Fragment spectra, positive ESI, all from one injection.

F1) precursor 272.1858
Large [> 25 %]: 101.060 [C5H9O2+ (loss of C9H17NO2)]; 237.149 [C14H21O3+ (loss of H2O + NH3)]; 159.117 [C12H15+ (loss of C2H11NO4)]; 219.138 [C14H19O2+ (loss of 2 H2O + NH3)]; 177.128 [C12H17O+ (loss of C2H9NO3)]; 139.076 [C8H11O2+ (loss of C6H15NO2)]; 179.107 [C11H15O2+ (loss of C3H11NO2)]; 201.128 [C14H17O+ (loss of H9NO3)]; 119.086 [C9H11+ (loss of C5H15NO4)]. Medium [5–25 %]: 255.159 [C14H23O4+ (loss of NH3)]; 137.096; 197.117 [C11H17O3+ (loss of C3H9NO)]; 157.086 [C8H13O3+ (loss of C6H13NO)]; 123.081; 97.065 [C6H9O+ (loss of C8H17NO3)]; 173.133 [C13H17+ (loss of CH9NO4)]; 161.096 [C11H13O+ (loss of C3H13NO3)]; 113.060 [C6H9O2+ (loss of C8H17NO2)]; 209.154 [C13H21O2+ (loss of CH5NO2)]; 129.091 [C7H13O2+ (loss of C7H13NO2)]; 135.117 [C10H15+ (loss of C4H11NO4)]; 109.101 [C8H13+ (loss of C6H13NO4)]; 133.101; 191.143 [C13H19O+ (loss of CH7NO3)]. Small [≤ 5 %]: 149.133; 121.101; 107.086.
Interpretation: Ion formula C14H26NO4+; adduct and structure open. (p = 1.00). Retention 7.4 min.

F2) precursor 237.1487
Large [> 25 %]: 179.107 [C11H15O2+ (loss of C3H6O)]; 159.117 [C12H15+ (loss of C2H6O3)]; 119.086 [C9H11+ (loss of C5H10O3)]; 137.096; 177.128 [C12H17O+ (loss of C2H4O2)]; 133.101; 139.076 [C8H11O2+ (loss of C6H10O)]; 123.081; 121.101; 237.148 [precursor]; 135.117 [C10H15+ (loss of C4H6O3)]; 109.101 [C8H13+ (loss of C6H8O3)]; 173.133 [C13H17+ (loss of CH2O2 + H2O)]; 191.143 [C13H19O+ (loss of CH2O2)]; 107.086 [C8H11+ (loss of C6H10O3)]; 219.138 [C14H19O2+ (loss of H2O)]; 161.096 [C11H13O+ (loss of C3H8O2)]; 131.086 [C10H11+ (loss of C4H10O3)]; 113.060 [C6H9O2+ (loss of C8H12O)]; 201.128 [C14H17O+ (loss of 2 H2O)]; 209.154 [C13H21O2+ (loss of CO)]. Medium [5–25 %]: 109.065 [C7H9O+ (loss of C7H12O2)]; 95.086 [C7H11+ (loss of C7H10O3)]; 163.148 [C12H19+ (loss of C2H2O3)]; 93.070 [C7H9+ (loss of C7H12O3)]; 159.081; 81.070 [C6H9+ (loss of C8H12O3)]; 97.065 [C6H9O+ (loss of C8H12O2)]; 219.174; 149.133 [C11H17+ (loss of C3H4O3)]; 85.065 [C5H9O+ (loss of C9H12O2)]; 105.070 [C8H9+ (loss of C6H12O3)]; 99.081; 161.133 [C12H17+ (loss of C2H4O3)]; 151.112 [C10H15O+ (loss of C4H6O2)]; 149.096 [C10H13O+ (loss of C4H8O2)].
Interpretation: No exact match. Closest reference: Dihydroartemisinin, CC1CCC2C(C)C(O)OC3OC4(C)CCC1C32OO4 ([M+H-2H2O]+ 249.1485), shifted by -12.0000 (-C). (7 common, 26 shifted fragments) That gives C14H21O3+. The scaffold is a hypothesis. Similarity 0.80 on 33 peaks. May be an in-source fragment of F1. Retention 7.4 min.

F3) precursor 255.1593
Large [> 25 %]: 101.060 [C5H9O2+ (loss of C9H14O2)]; 209.154 [C13H21O2+ (loss of CH2O2)]; 159.117 [C12H15+ (loss of C2H8O4)]; 119.086 [C9H11+ (loss of C5H12O4)]; 123.081; 139.075 [C8H11O2+ (loss of C6H12O2)]; 179.107 [C11H15O2+ (loss of C3H8O2)]; 177.128 [C12H17O+ (loss of C2H6O3)]; 191.143 [C13H19O+ (loss of CH2O2 + H2O)]; 237.148 [C14H21O3+ (loss of H2O)]; 121.101; 137.096; 113.060 [C6H9O2+ (loss of C8H14O2)]; 109.101 [C8H13+ (loss of C6H10O4)]; 219.138 [C14H19O2+ (loss of 2 H2O)]; 97.065 [C6H9O+ (loss of C8H14O3)]; 95.086 [C7H11+ (loss of C7H12O4)]; 131.086 [C10H11+ (loss of C4H12O4)]; 173.133 [C13H17+ (loss of CH6O4)]; 201.128 [C14H17O+ (loss of 3 H2O)]. Medium [5–25 %]: 135.117 [C10H15+ (loss of C4H8O4)]; 99.081 [C6H11O+ (loss of C8H12O3)]; 107.086 [C8H11+ (loss of C6H12O4)]; 109.065 [C7H9O+ (loss of C7H14O3)]; 133.101; 127.076 [C7H11O2+ (loss of C7H12O2)]; 111.044 [C6H7O2+ (loss of C8H16O2)]; 151.149 [C11H19+ (loss of C3H4O4)]; 161.133 [C12H17+ (loss of C2H6O4)]; 85.065 [C5H9O+ (loss of C9H14O3)]; 191.180; 161.097 [C11H13O+ (loss of C3H10O3)]; 111.081 [C7H11O+ (loss of C7H12O3)]; 209.190; 81.070 [C6H9+ (loss of C8H14O4)]; 93.070 [C7H9+ (loss of C7H14O4)].
Interpretation: Ion formula C14H23O4+; adduct and structure open. (p = 1.00) May be an in-source fragment of F1. Retention 7.4 min.

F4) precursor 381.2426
Large [> 25 %]: 381.243 [precursor]; 173.096 [C12H13O+]. Medium [5–25 %]: 95.049 [C6H7O+]; 145.101 [C11H13+]; 123.081; 161.096 [C11H13O+]; 119.086 [C9H11+]; 151.076 [C9H11O2+]; 109.065 [C7H9O+]; 105.070 [C8H9+]; 147.081 [C10H11O+]; 133.101; 157.101 [C12H13+]; 121.101; 135.081 [C9H11O+]; 131.086 [C10H11+]; 173.132 [C13H17+]; 159.117 [C12H15+]; 201.128 [C14H17O+ (loss of C11H16O2)]; 81.070 [C6H9+]; 143.086 [C11H11+]; 165.091 [C10H13O2+]; 93.070 [C7H9+]; 107.086 [C8H11+]; 183.117 [C14H15+ (loss of C11H18O3)]; 171.117 [C13H15+]; 159.081 [C11H11O+]; 203.143 [C14H19O+ (loss of C11H14O2)]; 149.096 [C10H13O+]; 97.065 [C6H9O+]; 221.155 [C14H21O2+ (loss of C11H12O)]; 109.101 [C8H13+]; 137.096; 95.086 [C7H11+]; 189.128 [C13H17O+ (loss of C12H16O2)]; 169.102 [C13H13+].
Interpretation: Ion formula C25H33O3+; adduct and structure open. (p = 0.96). Retention 7.4 min.

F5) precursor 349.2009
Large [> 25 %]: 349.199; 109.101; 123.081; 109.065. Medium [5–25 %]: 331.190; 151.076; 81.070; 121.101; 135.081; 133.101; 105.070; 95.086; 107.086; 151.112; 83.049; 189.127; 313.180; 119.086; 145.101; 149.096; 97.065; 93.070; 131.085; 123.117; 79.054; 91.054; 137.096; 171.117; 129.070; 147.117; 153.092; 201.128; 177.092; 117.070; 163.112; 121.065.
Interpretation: Not annotated. Retention 7.4 min.

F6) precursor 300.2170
Large [> 25 %]: 247.169 [C16H23O2+ (loss of 2 H2O + NH3)]; 161.096 [C11H13O+ (loss of C5H17NO3)]; 159.117 [C12H15+ (loss of C4H15NO4)]; 229.159 [C16H21O+ (loss of H9NO3)]; 179.107; 177.128; 79.054 [C6H7+]; 119.086 [C9H11+ (loss of C7H19NO4)]; 133.101; 149.096 [C10H13O+ (loss of C6H17NO3)]; 149.133 [C11H17+ (loss of C5H13NO4)]; 123.080. Medium [5–25 %]: 121.101; 131.086 [C10H11+ (loss of C6H19NO4)]; 143.086 [C11H11+ (loss of C5H19NO4)]; 81.070 [C6H9+]; 105.070 [C8H9+ (loss of C8H21NO4)]; 93.070 [C7H9+]; 109.101 [C8H13+ (loss of C8H17NO4)]; 163.112 [C11H15O+ (loss of C5H15NO3)]; 91.054 [C7H7+]; 211.148 [C16H19+ (loss of H11NO4)]; 117.070 [C9H9+ (loss of C7H21NO4)]; 125.060 [C7H9O2+ (loss of C9H21NO2)]; 107.086 [C8H11+ (loss of C8H19NO4)]; 122.105; 169.101 [C13H13+ (loss of C3H17NO4)]; 187.112 [C13H15O+ (loss of C3H15NO3)]; 265.180 [C16H25O3+ (loss of H2O + NH3)]; 97.065 [C6H9O+]; 145.101 [C11H13+ (loss of C5H17NO4)]; 95.086 [C7H11+]; 95.049 [C6H7O+]; 126.063; 99.081 [C6H11O+]; 137.096.
Interpretation: C16H30NO4+; most likely C16H26O4 as [M+NH4]+. No structure assigned. (p = 0.97). Retention 7.4 min.

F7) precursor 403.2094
Large [> 25 %]: 403.210 [precursor]. Medium [5–25 %]: 115.076 [C6H11O2+]; 123.081; 97.065 [C6H9O+]; 109.101 [C8H13+]; 121.101; 155.107 [C9H15O2+]; 95.086 [C7H11+]; 139.076 [C8H11O2+]; 137.096; 101.060 [C5H9O2+]; 208.097; 166.086. Small [≤ 5 %]: 99.081 [C6H11O+]; 139.112 [C9H15O+]; 111.080 [C7H11O+]; 119.086 [C9H11+]; 123.117 [C9H15+]; 93.070 [C7H9+]; 213.148 [C12H21O3+ (loss of C9H11NaO3)]; 99.044 [C5H7O2+]; 179.107 [C11H15O2+]; 113.060 [C6H9O2+]; 107.086 [C8H11+]; 135.117 [C10H15+]; 159.117 [C12H15+]; 109.065 [C7H9O+]; 133.102; 83.086 [C6H11+]; 125.096 [C8H13O+]; 124.084; 81.070 [C6H9+]; 157.101 [C12H13+]; 151.112 [C10H15O+]; 177.127 [C12H17O+]; 197.117 [C11H17O3+].
Interpretation: C21H32NaO6+; most likely C21H32O6 as [M+Na]+. No structure assigned. (p = 0.96). Retention 7.5 min.
Ranked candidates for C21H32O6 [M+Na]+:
  0.14 Rustmicin, C=C1C=C(C)C(CC)OC(=O)C(C)C(=O)C(O)(CO)CC(OC)=CC(C)C1
  0.04 C=C(C)C(O)C(C)C=CC=CCCC(O)CC1=C(C)C(=O)C(O)(C(C)O)O1
  0.82 other

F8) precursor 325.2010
Large [> 25 %]: 123.081; 121.101; 97.065 [C6H9O+]; 95.086 [C7H11+]; 169.086 [C9H13O3+ (loss of C9H16O2)]; 137.096; 109.065 [C7H9O+]; 113.060 [C6H9O2+]; 109.101 [C8H13+]; 115.075 [C6H11O2+]; 139.076 [C8H11O2+ (loss of C10H18O3)]; 107.086 [C8H11+]. Medium [5–25 %]: 325.202 [precursor]; 155.107 [C9H15O2+ (loss of C9H14O3)]; 235.133 [C14H19O3+ (loss of C4H10O2)]; 119.086 [C9H11+]; 139.112 [C9H15O+ (loss of C9H14O4)]; 163.112 [C11H15O+ (loss of C7H14O4)]; 111.080 [C7H11O+]; 123.117 [C9H15+]; 267.159 [C15H23O4+ (loss of C3H6O)]; 101.060 [C5H9O2+]; 93.070 [C7H9+]; 133.101; 111.044 [C6H7O2+]; 167.107 [C10H15O2+ (loss of C8H14O3)]; 125.096 [C8H13O+]; 99.080 [C6H11O+]; 179.107 [C11H15O2+ (loss of C7H14O3)]; 159.117 [C12H15+ (loss of C6H14O5)]; 115.039 [C5H7O3+]; 153.091 [C9H13O2+ (loss of C9H16O3)]; 145.101 [C11H13+ (loss of C7H16O5)]; 185.132; 209.118 [C12H17O3+ (loss of C6H12O2)]; 161.133 [C12H17+ (loss of C6H12O5)].
Interpretation: Ion formula C18H29O5+; adduct and structure open. (p = 0.99). Retention 7.5 min.

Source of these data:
Source: Pseudo-nitzschia cuspidata
Instrument: Q Exactive
Sample: method: Q Exactive; treatment: jasmonic acid
Title: 220420 PcuspJA EnvMetabOrbi
Tags: Ocean
Accession: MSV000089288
